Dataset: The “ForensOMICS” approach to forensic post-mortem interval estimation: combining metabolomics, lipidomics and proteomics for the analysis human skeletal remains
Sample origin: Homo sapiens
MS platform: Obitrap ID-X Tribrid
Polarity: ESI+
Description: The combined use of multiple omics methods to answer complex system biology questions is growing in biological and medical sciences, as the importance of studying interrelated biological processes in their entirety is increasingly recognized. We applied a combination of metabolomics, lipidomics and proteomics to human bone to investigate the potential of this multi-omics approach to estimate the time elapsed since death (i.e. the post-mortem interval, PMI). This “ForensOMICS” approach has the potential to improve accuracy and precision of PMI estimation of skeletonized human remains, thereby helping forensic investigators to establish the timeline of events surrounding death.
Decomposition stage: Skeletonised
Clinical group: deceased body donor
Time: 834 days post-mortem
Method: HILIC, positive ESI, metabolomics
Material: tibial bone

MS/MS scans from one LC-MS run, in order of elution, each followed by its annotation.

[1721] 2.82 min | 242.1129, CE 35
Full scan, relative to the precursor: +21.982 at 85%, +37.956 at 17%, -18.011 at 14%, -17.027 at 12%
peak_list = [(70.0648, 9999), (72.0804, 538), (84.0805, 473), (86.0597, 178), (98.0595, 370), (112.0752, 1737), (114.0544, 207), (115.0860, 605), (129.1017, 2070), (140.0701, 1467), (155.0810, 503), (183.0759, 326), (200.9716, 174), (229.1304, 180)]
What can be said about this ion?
Ion C10H16N3O4+, likely [M+H]+ of C10H15N3O4; structure open.
Peaks: 155.0810 C7H11N2O2+ (loss of C3H5NO2); 140.0701 C7H10NO2+ (loss of C3H6N2O2); 129.1017 C6H13N2O+ (loss of C4H3NO3); 115.0860 C5H11N2O+ (loss of C5H5NO3); 112.0752 C6H10NO+ (loss of C4H6N2O3); 84.0805 C5H10N+ (loss of C5H6N2O4); 72.0804 C4H10N+ (loss of C6H6N2O4); 70.0648 C4H8N+ (loss of C6H8N2O4)

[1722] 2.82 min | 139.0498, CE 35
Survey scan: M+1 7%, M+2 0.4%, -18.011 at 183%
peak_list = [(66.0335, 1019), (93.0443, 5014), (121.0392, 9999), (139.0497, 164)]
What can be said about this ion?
Ion C6H7N2O2+, likely [M+H]+ of C6H6N2O2; structure open.
Peaks: 139.0497 C6H7N2O2+ (precursor); 121.0392 C6H5N2O+ (loss of H2O); 93.0443 C5H5N2+ (loss of CH2O2); 66.0335 C4H4N+ (loss of C2H3NO2)
Chance of each structure for C6H6N2O2 [M+H]+: Urocanic acid, O=C(O)C=Cc1cnc[nH]1, p=0.24; 2-aminonicotinic acid, Nc1ncccc1C(=O)O, p=0.09; none of these, p=0.67

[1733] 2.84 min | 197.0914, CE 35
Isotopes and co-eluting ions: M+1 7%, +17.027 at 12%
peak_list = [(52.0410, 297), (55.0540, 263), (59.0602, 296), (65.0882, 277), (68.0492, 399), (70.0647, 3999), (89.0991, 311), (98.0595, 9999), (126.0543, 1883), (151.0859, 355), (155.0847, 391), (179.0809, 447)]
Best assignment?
Composition C9H13N2O3+; not identified further.
Peaks: 179.0809 C9H11N2O2+ (loss of H2O); 126.0543 C6H8NO2+ (loss of C3H5NO); 98.0595 C5H8NO+ (loss of C4H5NO2); 70.0647 C4H8N+ (loss of C5H5NO3)
Chance of each structure for C9H14N2O4 [M+H-H2O]+: 2-[[2-(2-oxopyrrolidin-1-yl)acetyl]amino]propanoic acid, CC(NC(=O)CN1CCCC1=O)C(=O)O, p=0.23; none of these, p=0.77

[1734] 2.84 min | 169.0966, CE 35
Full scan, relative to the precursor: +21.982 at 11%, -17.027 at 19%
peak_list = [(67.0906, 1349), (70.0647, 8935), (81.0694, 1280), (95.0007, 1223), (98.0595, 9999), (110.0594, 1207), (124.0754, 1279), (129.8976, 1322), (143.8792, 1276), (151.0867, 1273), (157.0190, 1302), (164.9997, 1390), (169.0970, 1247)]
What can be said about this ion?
Composition C8H13N2O2+; not identified further. Possibly formed in the source.
Peaks: 169.0970 C8H13N2O2+ (precursor); 151.0867 C8H11N2O+ (loss of H2O); 124.0754 C7H10NO+ (loss of CH3NO); 110.0594 C6H8NO+ (loss of C2H5NO); 98.0595 C5H8NO+ (loss of C3H5NO); 95.0007 C4HNO2+•; 81.0694 C6H9+ (loss of C2H4N2O2); 70.0647 C4H8N+ (loss of C4H5NO2)

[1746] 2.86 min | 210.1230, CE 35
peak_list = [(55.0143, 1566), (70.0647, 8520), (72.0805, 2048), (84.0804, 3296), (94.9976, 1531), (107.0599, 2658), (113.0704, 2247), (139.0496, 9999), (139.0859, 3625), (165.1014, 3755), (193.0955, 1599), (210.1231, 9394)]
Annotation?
Composition C10H16N3O2+; not identified further.
Peaks: 210.1231 C10H16N3O2+ (precursor); 193.0955 C10H13N2O2+ (loss of NH3); 165.1014 C9H13N2O+ (loss of CH3NO); 139.0859 C7H11N2O+ (loss of C3H5NO); 139.0496 C6H7N2O2+ (loss of C4H9N); 113.0704 C5H9N2O+ (loss of C5H7NO); 107.0599 C6H7N2+ (loss of C4H9NO2); 84.0804 C5H10N+ (loss of C5H6N2O2); 72.0805 C4H10N+ (loss of C6H6N2O2); 70.0647 C4H8N+ (loss of C6H8N2O2)

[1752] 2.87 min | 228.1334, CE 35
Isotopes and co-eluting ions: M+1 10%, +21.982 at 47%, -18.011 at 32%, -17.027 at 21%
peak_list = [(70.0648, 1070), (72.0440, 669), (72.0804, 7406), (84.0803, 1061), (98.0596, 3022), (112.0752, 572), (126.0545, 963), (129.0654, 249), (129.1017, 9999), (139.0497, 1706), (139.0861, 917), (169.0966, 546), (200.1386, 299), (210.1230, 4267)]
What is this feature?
Ion C10H18N3O3+, likely [M+H]+ of C10H17N3O3; structure open.
Peaks: 210.1230 C10H16N3O2+ (loss of H2O); 169.0966 C8H13N2O2+ (loss of C2H5NO); 139.0861 C7H11N2O+ (loss of C3H7NO2); 139.0497 C6H7N2O2+ (loss of C4H11NO); 129.1017 C6H13N2O+ (loss of C4H5NO2); 126.0545 C6H8NO2+ (loss of C4H10N2O); 112.0752 C6H10NO+ (loss of C4H8N2O2); 98.0596 C5H8NO+ (loss of C5H10N2O2); 84.0803 C5H10N+ (loss of C5H8N2O3); 72.0804 C4H10N+ (loss of C6H8N2O3); 72.0440 C3H6NO+ (loss of C7H12N2O2); 70.0648 C4H8N+ (loss of C6H10N2O3)

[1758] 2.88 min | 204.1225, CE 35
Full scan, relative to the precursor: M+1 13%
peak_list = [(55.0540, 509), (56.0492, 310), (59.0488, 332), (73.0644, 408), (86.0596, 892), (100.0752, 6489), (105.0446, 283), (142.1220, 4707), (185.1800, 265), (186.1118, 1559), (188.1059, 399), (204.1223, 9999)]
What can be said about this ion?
Composition C9H18NO4+; not identified further.
Peaks: 204.1223 C9H18NO4+ (precursor); 186.1118 C9H16NO3+ (loss of H2O); 142.1220 C8H16NO+ (loss of CH2O3); 100.0752 C5H10NO+ (loss of C4H8O3); 86.0596 C4H8NO+ (loss of C5H10O3); 73.0644 C4H9O+ (loss of C5H9NO3); 59.0488 C3H7O+ (loss of C6H11NO3); 56.0492 C3H6N+ (loss of C6H12O4); 55.0540 C4H7+ (loss of C5H11NO4)

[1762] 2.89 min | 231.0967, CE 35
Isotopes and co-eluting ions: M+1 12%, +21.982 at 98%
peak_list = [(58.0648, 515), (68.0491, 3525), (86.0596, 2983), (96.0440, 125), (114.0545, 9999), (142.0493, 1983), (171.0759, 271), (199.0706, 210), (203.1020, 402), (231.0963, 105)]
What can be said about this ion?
Ion C9H15N2O5+, likely [M+H]+ of C9H14N2O5; structure open.
Peaks: 231.0963 C9H15N2O5+ (precursor); 203.1020 C8H15N2O4+ (loss of CO); 142.0493 C6H8NO3+ (loss of C3H7NO2); 114.0545 C5H8NO2+ (loss of C4H7NO3); 86.0596 C4H8NO+ (loss of C5H7NO4); 68.0491 C4H6N+ (loss of C5H9NO5); 58.0648 C3H8N+ (loss of C6H7NO5)
Chance of each structure for C9H14N2O5 [M+H]+: COC(=O)CNC(=O)C1CC(O)CN1C=O (in silico), p=0.15; CC(NC(=O)C1CC(O)CN1C=O)C(=O)O (in silico), p=0.03; none of these, p=0.82

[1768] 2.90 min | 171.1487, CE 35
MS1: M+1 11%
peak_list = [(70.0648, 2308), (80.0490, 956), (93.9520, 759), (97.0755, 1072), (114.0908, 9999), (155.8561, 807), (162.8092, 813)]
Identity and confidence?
Composition C9H19N2O+; not identified further.
Peaks: 114.0908 C6H12NO+ (loss of C3H7N); 97.0755 C5H9N2+ (loss of C4H10O); 80.0490 C5H6N+ (loss of C4H13NO); 70.0648 C4H8N+ (loss of C5H11NO)
Chance of each structure for C9H18N2O [M+H]+: 1,3-bis(prop-2-enylamino)propan-2-ol, C=CCNCC(O)CNCC=C, p=0.10; CC1(C)CC(CO)=NC(C)(C)N1 (in silico), p=0.06; none of these, p=0.84

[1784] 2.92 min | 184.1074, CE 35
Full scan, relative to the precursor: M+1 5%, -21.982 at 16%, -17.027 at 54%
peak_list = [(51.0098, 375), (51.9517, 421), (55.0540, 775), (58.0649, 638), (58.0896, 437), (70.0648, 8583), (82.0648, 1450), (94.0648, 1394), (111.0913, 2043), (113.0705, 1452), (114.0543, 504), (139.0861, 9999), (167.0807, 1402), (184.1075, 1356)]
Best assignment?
Ion C8H14N3O2+, likely [M+H]+ of C8H13N3O2; structure open.
Peaks: 184.1075 C8H14N3O2+ (precursor); 167.0807 C8H11N2O2+ (loss of NH3); 139.0861 C7H11N2O+ (loss of CH3NO); 114.0543 C5H8NO2+ (loss of C3H6N2); 113.0705 C5H9N2O+ (loss of C3H5NO); 111.0913 C6H11N2+ (loss of C2H3NO2); 94.0648 C6H8N+ (loss of C2H6N2O2); 82.0648 C5H8N+ (loss of C3H6N2O2); 70.0648 C4H8N+ (loss of C4H6N2O2); 58.0649 C3H8N+ (loss of C5H6N2O2); 55.0540 C4H7+ (loss of C4H7N3O2)

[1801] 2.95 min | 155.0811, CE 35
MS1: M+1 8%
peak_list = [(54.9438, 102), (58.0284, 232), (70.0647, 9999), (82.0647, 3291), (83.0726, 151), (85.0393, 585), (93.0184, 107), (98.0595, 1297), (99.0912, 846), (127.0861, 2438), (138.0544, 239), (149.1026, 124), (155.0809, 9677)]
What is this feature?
Composition C7H11N2O2+; not identified further.
Peaks: 155.0809 C7H11N2O2+ (precursor); 127.0861 C6H11N2O+ (loss of CO); 99.0912 C5H11N2+ (loss of C2O2); 98.0595 C5H8NO+ (loss of C2H3NO); 85.0393 C3H5N2O+ (loss of C4H6O); 82.0647 C5H8N+ (loss of C2H3NO2); 70.0647 C4H8N+ (loss of C3H3NO2)

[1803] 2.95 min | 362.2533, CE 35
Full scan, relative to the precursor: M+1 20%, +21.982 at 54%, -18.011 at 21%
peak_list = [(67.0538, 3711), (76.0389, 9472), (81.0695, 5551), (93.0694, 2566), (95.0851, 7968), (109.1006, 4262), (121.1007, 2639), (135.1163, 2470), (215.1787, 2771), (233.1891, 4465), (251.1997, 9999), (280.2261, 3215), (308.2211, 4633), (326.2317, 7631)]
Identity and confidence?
Ion C18H36NO6+, likely [M+H]+ of C18H35NO6; structure open.
Peaks: 326.2317 C18H32NO4+ (loss of 2 H2O); 308.2211 C18H30NO3+ (loss of 3 H2O); 280.2261 C17H30NO2+ (loss of CH6O4); 251.1997 C16H27O2+ (loss of C2H9NO4); 233.1891 C16H25O+ (loss of C2H11NO5); 215.1787 C16H23+ (loss of C2H13NO6); 135.1163 C10H15+; 121.1007 C9H13+; 109.1006 C8H13+; 95.0851 C7H11+; 93.0694 C7H9+; 81.0695 C6H9+; 76.0389 C2H6NO2+; 67.0538 C5H7+
Chance of each structure for C18H35NO6 [M+H]+: O=C(O)CNC(=O)CCCCCCCC(O)C(O)CCCCCCO (in silico), p=0.16; none of these, p=0.84

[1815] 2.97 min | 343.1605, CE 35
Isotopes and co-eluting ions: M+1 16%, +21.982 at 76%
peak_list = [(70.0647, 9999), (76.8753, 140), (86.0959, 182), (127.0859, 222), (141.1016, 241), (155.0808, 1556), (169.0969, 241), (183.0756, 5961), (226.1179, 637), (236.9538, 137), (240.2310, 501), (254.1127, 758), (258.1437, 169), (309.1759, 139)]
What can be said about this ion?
Composition C14H23N4O6+; not identified further.
Peaks: 254.1127 C11H16N3O4+ (loss of C3H7NO2); 226.1179 C10H16N3O3+ (loss of C4H7NO3); 183.0756 C8H11N2O3+ (loss of C6H12N2O3); 155.0808 C7H11N2O2+ (loss of C7H12N2O4); 70.0647 C4H8N+

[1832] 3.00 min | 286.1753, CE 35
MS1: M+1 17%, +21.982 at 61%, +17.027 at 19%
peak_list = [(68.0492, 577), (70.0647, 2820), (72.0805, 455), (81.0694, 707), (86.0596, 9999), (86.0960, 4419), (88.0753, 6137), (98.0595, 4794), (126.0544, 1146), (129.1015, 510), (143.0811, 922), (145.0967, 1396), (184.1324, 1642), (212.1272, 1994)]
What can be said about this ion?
Ion C13H24N3O4+, likely [M+H]+ of C13H23N3O4; structure open.
Peaks: 212.1272 C11H18NO3+ (loss of C2H6N2O); 184.1324 C10H18NO2+ (loss of C3H6N2O2); 145.0967 C6H13N2O2+ (loss of C7H11NO2); 143.0811 C6H11N2O2+ (loss of C7H13NO2); 129.1015 C6H13N2O+ (loss of C7H11NO3); 126.0544 C6H8NO2+ (loss of C7H16N2O2); 98.0595 C5H8NO+ (loss of C8H16N2O3); 88.0753 C4H10NO+ (loss of C9H14N2O3); 86.0960 C5H12N+; 86.0596 C4H8NO+; 81.0694 C6H9+; 72.0805 C4H10N+; 70.0647 C4H8N+; 68.0492 C4H6N+

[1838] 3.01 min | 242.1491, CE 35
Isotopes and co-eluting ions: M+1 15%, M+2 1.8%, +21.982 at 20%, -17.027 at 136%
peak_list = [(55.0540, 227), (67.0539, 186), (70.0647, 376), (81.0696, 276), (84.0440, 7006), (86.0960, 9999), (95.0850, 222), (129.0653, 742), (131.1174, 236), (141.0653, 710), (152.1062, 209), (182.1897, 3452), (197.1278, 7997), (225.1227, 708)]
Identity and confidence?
Composition C11H20N3O3+; not identified further.
Peaks: 225.1227 C11H17N2O3+ (loss of NH3); 197.1278 C10H17N2O2+ (loss of CH3NO); 141.0653 C6H9N2O2+ (loss of C5H11NO); 129.0653 C5H9N2O2+ (loss of C6H11NO); 86.0960 C5H12N+ (loss of C6H8N2O3); 84.0440 C4H6NO+ (loss of C7H14N2O2)

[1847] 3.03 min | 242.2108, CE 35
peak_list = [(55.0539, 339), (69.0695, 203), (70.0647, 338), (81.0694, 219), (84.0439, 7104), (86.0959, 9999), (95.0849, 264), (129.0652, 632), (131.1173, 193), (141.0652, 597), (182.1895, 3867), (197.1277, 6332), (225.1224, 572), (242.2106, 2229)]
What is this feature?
Composition C14H28NO2+; not identified further.
Peaks: 242.2106 C14H28NO2+ (precursor); 182.1895 C12H24N+ (loss of C2H4O2); 86.0959 C5H12N+ (loss of C9H16O2); 84.0439 C4H6NO+ (loss of C10H22O)

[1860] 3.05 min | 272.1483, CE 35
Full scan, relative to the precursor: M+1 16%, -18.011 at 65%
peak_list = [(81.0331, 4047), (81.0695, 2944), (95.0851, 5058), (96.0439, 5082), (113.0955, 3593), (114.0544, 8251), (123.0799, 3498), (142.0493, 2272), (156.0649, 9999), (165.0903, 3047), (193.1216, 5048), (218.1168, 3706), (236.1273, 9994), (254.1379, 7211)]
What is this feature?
Composition C13H22NO5+; not identified further.
Peaks: 254.1379 C13H20NO4+ (loss of H2O); 236.1273 C13H18NO3+ (loss of 2 H2O); 218.1168 C13H16NO2+ (loss of 3 H2O); 193.1216 C12H17O2+ (loss of CH5NO3); 165.0903 C10H13O2+ (loss of C3H9NO3); 156.0649 C7H10NO3+ (loss of C6H12O2); 142.0493 C6H8NO3+ (loss of C7H14O2); 123.0799 C8H11O+ (loss of C5H11NO4); 114.0544 C5H8NO2+ (loss of C8H14O3); 113.0955 C7H13O+ (loss of C6H9NO4); 96.0439 C5H6NO+ (loss of C8H16O4); 95.0851 C7H11+ (loss of C6H11NO5); 81.0695 C6H9+ (loss of C7H13NO5); 81.0331 C5H5O+ (loss of C8H17NO4)

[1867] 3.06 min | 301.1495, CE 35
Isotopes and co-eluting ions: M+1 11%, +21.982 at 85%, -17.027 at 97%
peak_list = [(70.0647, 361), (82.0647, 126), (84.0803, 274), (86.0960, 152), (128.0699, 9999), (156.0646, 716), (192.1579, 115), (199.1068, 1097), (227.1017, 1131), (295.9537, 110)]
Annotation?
Ion formula probably C12H21N4O5+.
Peaks: 227.1017 C10H15N2O4+ (loss of C2H6N2O); 199.1068 C9H15N2O3+ (loss of C3H6N2O2); 156.0646 C7H10NO3+ (loss of C5H11N3O2); 128.0699 C6H10NO2+ (loss of C6H11N3O3)

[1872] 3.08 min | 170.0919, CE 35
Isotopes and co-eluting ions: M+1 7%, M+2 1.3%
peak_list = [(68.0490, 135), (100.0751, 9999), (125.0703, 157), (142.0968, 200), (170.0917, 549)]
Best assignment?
Ion C7H12N3O2+, likely [M+H]+ of C7H11N3O2; structure open.
Peaks: 170.0917 C7H12N3O2+ (precursor); 100.0751 C5H10NO+ (loss of C2H2N2O)
Chance of each structure for C7H11N3O2 [M+H]+: COC1CC2C(=O)N=C(N)N2C1, p=0.46; none of these, p=0.54

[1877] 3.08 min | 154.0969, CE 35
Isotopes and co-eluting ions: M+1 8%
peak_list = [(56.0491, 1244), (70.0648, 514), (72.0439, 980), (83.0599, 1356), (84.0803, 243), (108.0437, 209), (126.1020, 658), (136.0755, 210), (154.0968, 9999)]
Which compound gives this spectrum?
Composition C7H12N3O+; not identified further.
Peaks: 154.0968 C7H12N3O+ (precursor); 126.1020 C6H12N3+ (loss of CO); 108.0437 C6H6NO+ (loss of CH6N2); 84.0803 C5H10N+ (loss of C2H2N2O); 83.0599 C4H7N2+ (loss of C3H5NO); 72.0439 C3H6NO+ (loss of C4H6N2); 70.0648 C4H8N+ (loss of C3H4N2O); 56.0491 C3H6N+ (loss of C4H6N2O)

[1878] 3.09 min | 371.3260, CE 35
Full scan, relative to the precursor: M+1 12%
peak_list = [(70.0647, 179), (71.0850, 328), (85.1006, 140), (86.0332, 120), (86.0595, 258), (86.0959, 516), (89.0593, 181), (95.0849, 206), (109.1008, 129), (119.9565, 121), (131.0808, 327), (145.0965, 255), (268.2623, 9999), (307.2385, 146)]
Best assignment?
Composition C21H43N2O3+; not identified further.
Peaks: 268.2623 C17H34NO+ (loss of C4H9NO2); 86.0959 C5H12N+

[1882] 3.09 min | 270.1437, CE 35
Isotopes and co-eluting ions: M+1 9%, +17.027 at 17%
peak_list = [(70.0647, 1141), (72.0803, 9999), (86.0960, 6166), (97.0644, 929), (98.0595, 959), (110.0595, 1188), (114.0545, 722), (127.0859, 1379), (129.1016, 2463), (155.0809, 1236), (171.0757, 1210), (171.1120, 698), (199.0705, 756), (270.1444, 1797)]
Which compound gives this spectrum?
Ion formula probably C12H20N3O4+.
Peaks: 270.1444 C12H20N3O4+ (precursor); 199.0705 C8H11N2O4+ (loss of C4H9N); 171.1120 C8H15N2O2+ (loss of C4H5NO2); 171.0757 C7H11N2O3+ (loss of C5H9NO); 155.0809 C7H11N2O2+ (loss of C5H9NO2); 129.1016 C6H13N2O+ (loss of C6H7NO3); 127.0859 C6H11N2O+ (loss of C6H9NO3); 114.0545 C5H8NO2+ (loss of C7H12N2O2); 110.0595 C6H8NO+ (loss of C6H12N2O3); 98.0595 C5H8NO+ (loss of C7H12N2O3); 97.0644 C6H9O+ (loss of C6H11N3O3); 86.0960 C5H12N+ (loss of C7H8N2O4); 72.0803 C4H10N+ (loss of C8H10N2O4); 70.0647 C4H8N+

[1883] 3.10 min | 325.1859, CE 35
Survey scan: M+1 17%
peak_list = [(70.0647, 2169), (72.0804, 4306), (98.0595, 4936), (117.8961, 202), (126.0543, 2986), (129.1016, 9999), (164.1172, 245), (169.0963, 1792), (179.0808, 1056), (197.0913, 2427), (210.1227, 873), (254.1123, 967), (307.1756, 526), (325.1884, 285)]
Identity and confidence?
Ion C15H25N4O4+, likely [M+H]+ of C15H24N4O4; structure open.
Peaks: 325.1884 C15H25N4O4+ (precursor); 307.1756 C15H23N4O3+ (loss of H2O); 254.1123 C11H16N3O4+ (loss of C4H9N); 210.1227 C10H16N3O2+ (loss of C5H9NO2); 197.0913 C9H13N2O3+ (loss of C6H12N2O); 179.0808 C9H11N2O2+ (loss of C6H14N2O2); 169.0963 C8H13N2O2+ (loss of C7H12N2O2); 129.1016 C6H13N2O+ (loss of C9H12N2O3); 126.0543 C6H8NO2+ (loss of C9H17N3O2); 98.0595 C5H8NO+; 72.0804 C4H10N+; 70.0647 C4H8N+
Chance of each structure for C15H24N4O4 [M+H]+: CC(NC(=O)C1CCCN1C=O)C(=O)NCC(=O)N1CCCC1 (in silico), p=0.16; none of these, p=0.84

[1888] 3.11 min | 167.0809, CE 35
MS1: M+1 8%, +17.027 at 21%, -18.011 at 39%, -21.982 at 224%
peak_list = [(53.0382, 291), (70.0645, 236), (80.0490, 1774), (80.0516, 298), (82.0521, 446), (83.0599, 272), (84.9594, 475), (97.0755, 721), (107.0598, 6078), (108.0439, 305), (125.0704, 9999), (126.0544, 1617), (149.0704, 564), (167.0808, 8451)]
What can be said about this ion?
Ion C8H11N2O2+, likely [M+H]+ of C8H10N2O2; structure open.
Peaks: 167.0808 C8H11N2O2+ (precursor); 149.0704 C8H9N2O+ (loss of H2O); 126.0544 C6H8NO2+ (loss of C2H3N); 125.0704 C6H9N2O+ (loss of C2H2O); 107.0598 C6H7N2+ (loss of C2H4O2); 97.0755 C5H9N2+ (loss of C3H2O2); 80.0490 C5H6N+ (loss of C3H5NO2)
Chance of each structure for C8H10N2O2 [M+H]+: N-(5-methyl-6-oxo-1H-pyridin-3-yl)acetamide, CC(=O)Nc1c[nH]c(=O)c(C)c1, p=0.45; N-(4-methyl-6-oxo-1H-pyridin-3-yl)acetamide, CC(=O)Nc1c[nH]c(=O)cc1C, p=0.04; none of these, p=0.51

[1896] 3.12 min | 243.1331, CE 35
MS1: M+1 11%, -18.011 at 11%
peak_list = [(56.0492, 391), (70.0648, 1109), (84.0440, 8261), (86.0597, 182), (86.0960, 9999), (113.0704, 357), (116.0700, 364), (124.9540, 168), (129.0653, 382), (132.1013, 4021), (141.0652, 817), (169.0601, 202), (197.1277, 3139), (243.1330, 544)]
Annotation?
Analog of Pyroglutamylvaline (CC(C)C(NC(=O)C1CCC(=O)N1)C(=O)O); mass difference +14.0157, +CH2. That gives C11H18N2O4 ([M+H]+). Likely change: one more CH2 (methylated form or homolog). The scaffold is a hypothesis.
Peaks: 243.1330 C11H19N2O4+ (precursor); 197.1277 C10H17N2O2+ (loss of CH2O2); 132.1013 C6H14NO2+ (loss of C5H5NO2); 129.0653 C5H9N2O2+ (loss of C6H10O2); 116.0700 C5H10NO2+ (loss of C6H9NO2); 86.0960 C5H12N+ (loss of C6H7NO4); 84.0440 C4H6NO+ (loss of C7H13NO3); 70.0648 C4H8N+ (loss of C7H11NO4); 56.0492 C3H6N+ (loss of C8H13NO4)

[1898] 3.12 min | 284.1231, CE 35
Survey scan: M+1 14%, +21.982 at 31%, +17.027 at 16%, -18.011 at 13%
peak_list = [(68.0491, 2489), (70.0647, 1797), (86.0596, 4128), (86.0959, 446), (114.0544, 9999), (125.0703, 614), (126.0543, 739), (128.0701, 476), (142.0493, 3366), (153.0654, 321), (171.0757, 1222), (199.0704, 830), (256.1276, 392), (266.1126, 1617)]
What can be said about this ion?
Composition C12H18N3O5+; not identified further.
Peaks: 266.1126 C12H16N3O4+ (loss of H2O); 199.0704 C8H11N2O4+ (loss of C4H7NO); 171.0757 C7H11N2O3+ (loss of C5H7NO2); 142.0493 C6H8NO3+ (loss of C6H10N2O2); 128.0701 C6H10NO2+ (loss of C6H8N2O3); 126.0543 C6H8NO2+ (loss of C6H10N2O3); 125.0703 C6H9N2O+ (loss of C6H9NO4); 114.0544 C5H8NO2+ (loss of C7H10N2O3); 86.0959 C5H12N+ (loss of C7H6N2O5); 86.0596 C4H8NO+ (loss of C8H10N2O4); 70.0647 C4H8N+; 68.0491 C4H6N+

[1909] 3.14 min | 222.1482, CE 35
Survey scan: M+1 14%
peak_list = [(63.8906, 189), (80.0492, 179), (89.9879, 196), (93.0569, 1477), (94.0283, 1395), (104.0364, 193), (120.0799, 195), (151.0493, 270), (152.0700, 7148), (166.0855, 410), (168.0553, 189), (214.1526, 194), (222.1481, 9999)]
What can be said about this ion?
Composition C13H20NO2+; not identified further.
Peaks: 222.1481 C13H20NO2+ (precursor); 166.0855 C9H12NO2+ (loss of C4H8); 152.0700 C8H10NO2+ (loss of C5H10); 94.0283 C5H4NO+ (loss of C8H16O); 93.0569 C6H7N+•

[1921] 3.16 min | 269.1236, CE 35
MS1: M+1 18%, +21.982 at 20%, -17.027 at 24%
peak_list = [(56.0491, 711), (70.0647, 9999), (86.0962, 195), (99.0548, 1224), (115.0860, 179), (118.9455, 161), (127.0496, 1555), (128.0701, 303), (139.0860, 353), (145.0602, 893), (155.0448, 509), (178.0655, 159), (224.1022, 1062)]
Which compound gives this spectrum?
Ion C11H17N4O4+, likely [M+H]+ of C11H16N4O4; structure open. Class: Carboxylic acids and derivatives.
Peaks: 224.1022 C10H14N3O3+ (loss of CH3NO); 155.0448 C6H7N2O3+ (loss of C5H10N2O); 145.0602 C5H9N2O3+ (loss of C6H8N2O); 127.0496 C5H7N2O2+ (loss of C6H10N2O2); 99.0548 C4H7N2O+ (loss of C7H10N2O3); 70.0647 C4H8N+ (loss of C7H9N3O4); 56.0491 C3H6N+
Chance of each structure for C11H16N4O4 [M+H]+: CN1CC(=O)N(CC(=O)N2CCCC2C(N)=O)C1=O (in silico), p=0.16; none of these, p=0.84

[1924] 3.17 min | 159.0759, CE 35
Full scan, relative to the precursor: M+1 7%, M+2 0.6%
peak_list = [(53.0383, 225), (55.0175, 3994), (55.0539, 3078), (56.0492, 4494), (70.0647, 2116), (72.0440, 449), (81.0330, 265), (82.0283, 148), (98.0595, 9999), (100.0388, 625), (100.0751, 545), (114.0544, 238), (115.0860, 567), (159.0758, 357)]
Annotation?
Composition C6H11N2O3+; not identified further.
Peaks: 159.0758 C6H11N2O3+ (precursor); 115.0860 C5H11N2O+ (loss of CO2); 100.0751 C5H10NO+ (loss of CHNO2); 100.0388 C4H6NO2+ (loss of C2H5NO); 98.0595 C5H8NO+ (loss of CH3NO2); 72.0440 C3H6NO+ (loss of C3H5NO2); 70.0647 C4H8N+ (loss of C2H3NO3); 56.0492 C3H6N+ (loss of C3H5NO3); 55.0539 C4H7+ (loss of C2H4N2O3); 55.0175 C3H3O+ (loss of C3H8N2O2)
Chance of each structure for C6H10N2O3 [M+H]+: (5-oxopyrrolidin-2-yl)methylcarbamic acid, O=C(O)NCC1CCC(=O)N1, p=0.08; 3-(2-oxo-1,3-oxazolidin-5-yl)propanamide, NC(=O)CCC1CNC(=O)O1, p=0.05; (6-oxopiperidin-3-yl)carbamic acid, O=C(O)NC1CCC(=O)NC1, p=0.03; none of these, p=0.84

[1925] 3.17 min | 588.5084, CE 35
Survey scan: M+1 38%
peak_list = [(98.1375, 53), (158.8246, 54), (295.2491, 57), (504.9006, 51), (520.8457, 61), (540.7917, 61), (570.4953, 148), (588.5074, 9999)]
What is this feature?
Not annotated.

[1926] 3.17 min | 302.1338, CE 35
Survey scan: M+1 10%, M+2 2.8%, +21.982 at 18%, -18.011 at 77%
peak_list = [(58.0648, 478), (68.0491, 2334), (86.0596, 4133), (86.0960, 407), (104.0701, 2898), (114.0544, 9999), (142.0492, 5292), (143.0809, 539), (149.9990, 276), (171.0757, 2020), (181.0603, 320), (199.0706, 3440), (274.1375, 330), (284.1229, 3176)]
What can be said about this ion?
Ion C12H20N3O6+, likely [M+H]+ of C12H19N3O6; structure open.
Peaks: 284.1229 C12H18N3O5+ (loss of H2O); 199.0706 C8H11N2O4+ (loss of C4H9NO2); 171.0757 C7H11N2O3+ (loss of C5H9NO3); 143.0809 C6H11N2O2+ (loss of C6H9NO4); 142.0492 C6H8NO3+ (loss of C6H12N2O3); 114.0544 C5H8NO2+ (loss of C7H12N2O4); 104.0701 C4H10NO2+ (loss of C8H10N2O4); 86.0960 C5H12N+; 86.0596 C4H8NO+; 68.0491 C4H6N+; 58.0648 C3H8N+

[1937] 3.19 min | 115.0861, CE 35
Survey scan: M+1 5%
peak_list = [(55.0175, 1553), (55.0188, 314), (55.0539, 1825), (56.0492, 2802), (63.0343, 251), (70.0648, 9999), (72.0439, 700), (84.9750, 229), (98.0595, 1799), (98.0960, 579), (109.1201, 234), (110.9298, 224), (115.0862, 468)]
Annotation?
Composition C5H11N2O+; not identified further.
Peaks: 115.0862 C5H11N2O+ (precursor); 98.0595 C5H8NO+ (loss of NH3); 72.0439 C3H6NO+ (loss of C2H5N); 70.0648 C4H8N+ (loss of CH3NO); 56.0492 C3H6N+ (loss of C2H5NO); 55.0539 C4H7+ (loss of CH4N2O); 55.0175 C3H3O+ (loss of C2H8N2)

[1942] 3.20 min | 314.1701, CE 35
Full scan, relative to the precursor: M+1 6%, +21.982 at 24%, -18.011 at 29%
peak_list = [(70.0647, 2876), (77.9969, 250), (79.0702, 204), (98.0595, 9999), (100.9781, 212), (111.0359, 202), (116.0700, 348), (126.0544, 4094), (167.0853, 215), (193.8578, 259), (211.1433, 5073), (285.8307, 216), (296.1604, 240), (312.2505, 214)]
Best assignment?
Ion C14H24N3O5+, likely [M+H]+ of C14H23N3O5; structure open.
Peaks: 211.1433 C11H19N2O2+ (loss of C3H5NO3); 126.0544 C6H8NO2+ (loss of C8H16N2O3); 98.0595 C5H8NO+; 70.0647 C4H8N+
Chance of each structure for C14H23N3O5 [M+H]+: CC(C)CC(NC(=O)C1CCCN1C=O)C(=O)NCC(=O)O (in silico), p=0.08; CCC(C)C(NC(=O)C1CCCN1C=O)C(=O)NCC(=O)O (in silico), p=0.08; none of these, p=0.84
